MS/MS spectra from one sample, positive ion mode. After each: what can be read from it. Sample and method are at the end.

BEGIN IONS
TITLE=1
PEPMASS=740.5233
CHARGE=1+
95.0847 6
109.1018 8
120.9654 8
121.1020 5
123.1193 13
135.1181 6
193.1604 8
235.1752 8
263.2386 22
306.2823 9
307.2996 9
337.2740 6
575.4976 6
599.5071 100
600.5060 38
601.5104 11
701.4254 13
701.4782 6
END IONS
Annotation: [M+H]+ of PE 36:4, C41H74NO8P (rule-based lipid annotation). Retention time: 593 s.

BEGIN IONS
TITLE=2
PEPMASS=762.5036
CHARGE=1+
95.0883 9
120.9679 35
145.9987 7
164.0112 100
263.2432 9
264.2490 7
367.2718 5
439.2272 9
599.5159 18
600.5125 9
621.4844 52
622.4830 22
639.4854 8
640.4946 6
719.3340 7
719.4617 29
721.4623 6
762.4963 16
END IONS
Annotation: C41H74NNaO8P+; most likely C41H74NO8P as [M+Na]+. No structure assigned. Confidence 0.91. Retention time: 600 s.

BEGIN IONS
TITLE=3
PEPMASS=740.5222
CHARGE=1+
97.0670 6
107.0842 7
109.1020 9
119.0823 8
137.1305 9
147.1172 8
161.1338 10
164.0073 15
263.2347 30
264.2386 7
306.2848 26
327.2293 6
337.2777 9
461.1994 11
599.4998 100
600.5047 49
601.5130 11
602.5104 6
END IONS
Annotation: phosphatidylethanolamine; PE 36:4; C41H74NO8P; [M+H]+. Retention time: 600 s.

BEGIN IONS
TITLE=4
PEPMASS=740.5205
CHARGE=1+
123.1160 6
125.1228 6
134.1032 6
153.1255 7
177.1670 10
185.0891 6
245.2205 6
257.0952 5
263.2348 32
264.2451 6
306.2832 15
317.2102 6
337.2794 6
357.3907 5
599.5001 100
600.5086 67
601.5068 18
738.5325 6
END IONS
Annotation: phosphatidylethanolamine; PE 36:4; C41H74NO8P; [M+H]+. Retention time: 602 s.

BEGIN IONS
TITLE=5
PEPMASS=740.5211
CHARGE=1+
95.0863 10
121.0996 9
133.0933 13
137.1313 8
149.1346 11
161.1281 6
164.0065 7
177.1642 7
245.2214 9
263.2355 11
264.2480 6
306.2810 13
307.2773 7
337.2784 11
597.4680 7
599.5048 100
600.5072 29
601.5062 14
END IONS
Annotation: PE 36:4, C41H74NO8P, [M+H]+; phosphatidylethanolamine by its class-specific fragments. Retention time: 606 s.

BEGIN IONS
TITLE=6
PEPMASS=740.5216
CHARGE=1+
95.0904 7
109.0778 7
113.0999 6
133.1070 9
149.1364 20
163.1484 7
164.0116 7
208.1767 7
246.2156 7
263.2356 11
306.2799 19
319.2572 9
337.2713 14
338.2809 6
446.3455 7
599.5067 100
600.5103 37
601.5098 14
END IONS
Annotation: Fragments are those of a phosphatidylethanolamine. Mass fits PE 36:4, C41H74NO8P, as [M+H]+. Retention time: 607 s.

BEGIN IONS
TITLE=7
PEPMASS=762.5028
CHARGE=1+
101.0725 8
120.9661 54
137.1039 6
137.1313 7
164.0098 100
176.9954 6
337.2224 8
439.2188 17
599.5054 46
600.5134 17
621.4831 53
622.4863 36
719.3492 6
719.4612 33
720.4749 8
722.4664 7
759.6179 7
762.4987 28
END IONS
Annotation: C41H74NNaO8P+; most likely C41H74NO8P as [M+Na]+. No structure assigned. Class: Glycerophospholipids. Confidence 0.91. Retention time: 609 s.

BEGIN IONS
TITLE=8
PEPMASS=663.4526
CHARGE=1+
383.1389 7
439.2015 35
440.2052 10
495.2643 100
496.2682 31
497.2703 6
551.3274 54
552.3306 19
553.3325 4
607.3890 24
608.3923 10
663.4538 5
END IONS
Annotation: [M+H]+, C42H63O4P, CC(C)(C)c1ccc(OP(=O)(Oc2ccc(C(C)(C)C)cc2C(C)(C)C)Oc2ccc(C(C)(C)C)cc2C(C)(C)C)c(C(C)(C)C)c1, Tris(2,4-di-tert-butylphenyl)phosphate [level 2]. Retention time: 612 s.

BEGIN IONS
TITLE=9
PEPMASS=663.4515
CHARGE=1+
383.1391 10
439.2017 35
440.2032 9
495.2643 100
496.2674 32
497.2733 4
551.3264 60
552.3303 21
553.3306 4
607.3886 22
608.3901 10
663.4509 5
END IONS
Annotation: Neutral formula C42H63O4P ([M+H]+); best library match Tris(2,4-di-tert-butylphenyl)phosphate, SMILES CC(C)(C)c1ccc(OP(=O)(Oc2ccc(C(C)(C)C)cc2C(C)(C)C)Oc2ccc(C(C)(C)C)cc2C(C)(C)C)c(C(C)(C)C)c1. Retention time: 613 s.

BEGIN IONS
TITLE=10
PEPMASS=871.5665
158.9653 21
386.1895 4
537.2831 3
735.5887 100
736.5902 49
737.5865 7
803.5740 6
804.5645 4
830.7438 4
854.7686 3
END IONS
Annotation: No annotation. Retention time: 650 s.

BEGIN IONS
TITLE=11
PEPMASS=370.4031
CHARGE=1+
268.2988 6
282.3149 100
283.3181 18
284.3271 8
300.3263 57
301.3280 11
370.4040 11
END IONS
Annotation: Ion formula C24H52NO+; adduct and structure open. Confidence 0.99. Retention time: 683 s.

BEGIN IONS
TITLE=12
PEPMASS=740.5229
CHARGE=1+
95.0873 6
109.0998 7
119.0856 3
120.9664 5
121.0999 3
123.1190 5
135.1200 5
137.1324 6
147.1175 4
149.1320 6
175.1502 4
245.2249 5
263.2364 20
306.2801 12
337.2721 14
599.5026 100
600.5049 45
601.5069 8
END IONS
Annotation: [M+H]+ of PE 36:4, C41H74NO8P (rule-based lipid annotation). Retention time: 730 s.

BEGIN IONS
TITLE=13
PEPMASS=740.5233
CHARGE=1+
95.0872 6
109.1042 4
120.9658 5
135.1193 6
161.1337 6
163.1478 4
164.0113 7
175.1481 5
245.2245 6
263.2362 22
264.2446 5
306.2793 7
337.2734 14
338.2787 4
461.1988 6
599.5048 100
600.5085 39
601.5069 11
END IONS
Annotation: PE 36:4, C41H74NO8P, [M+H]+; phosphatidylethanolamine by its class-specific fragments. Only the total of carbons and double bonds is known. Retention time: 732 s.

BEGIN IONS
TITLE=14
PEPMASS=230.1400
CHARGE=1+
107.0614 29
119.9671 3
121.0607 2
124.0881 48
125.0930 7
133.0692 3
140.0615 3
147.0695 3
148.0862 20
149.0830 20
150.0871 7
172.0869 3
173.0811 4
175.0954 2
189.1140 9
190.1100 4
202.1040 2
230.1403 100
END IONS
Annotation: Ion formula C12H16N5+; adduct and structure open. Confidence 1.00. Retention time: 738 s.

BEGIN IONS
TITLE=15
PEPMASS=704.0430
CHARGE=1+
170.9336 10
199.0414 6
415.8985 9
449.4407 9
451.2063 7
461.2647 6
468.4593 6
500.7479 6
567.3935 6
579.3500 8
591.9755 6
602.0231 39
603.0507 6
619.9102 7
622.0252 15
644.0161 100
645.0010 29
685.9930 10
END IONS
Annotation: Formula only (level 4): C19H21ClF3N3O20, [M+H]+. Retention time: 761 s.

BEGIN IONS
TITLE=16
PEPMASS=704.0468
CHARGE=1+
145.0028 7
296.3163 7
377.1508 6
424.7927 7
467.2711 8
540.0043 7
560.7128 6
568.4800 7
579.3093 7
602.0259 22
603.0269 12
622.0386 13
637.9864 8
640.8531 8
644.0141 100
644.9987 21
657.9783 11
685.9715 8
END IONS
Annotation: Best formula C19H21ClF3N3O20 as [M+H]+; not identified further. Retention time: 765 s.

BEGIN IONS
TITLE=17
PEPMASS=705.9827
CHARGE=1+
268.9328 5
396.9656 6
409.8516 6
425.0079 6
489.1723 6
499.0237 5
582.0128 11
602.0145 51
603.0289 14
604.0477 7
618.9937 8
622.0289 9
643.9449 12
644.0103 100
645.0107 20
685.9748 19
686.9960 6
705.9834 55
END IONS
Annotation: Formula only (level 4): C19H22FNO20S2, [M+K]+. Retention time: 800 s.

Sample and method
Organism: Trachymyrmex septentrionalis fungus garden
Acquired on: maXis
Extract: dichloromethane:methanol 2:1
Material: fungus garden
Method: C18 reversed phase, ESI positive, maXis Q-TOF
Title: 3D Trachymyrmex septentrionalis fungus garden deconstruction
Tags: Trachymyrmex septentrionalis, Fungus garden
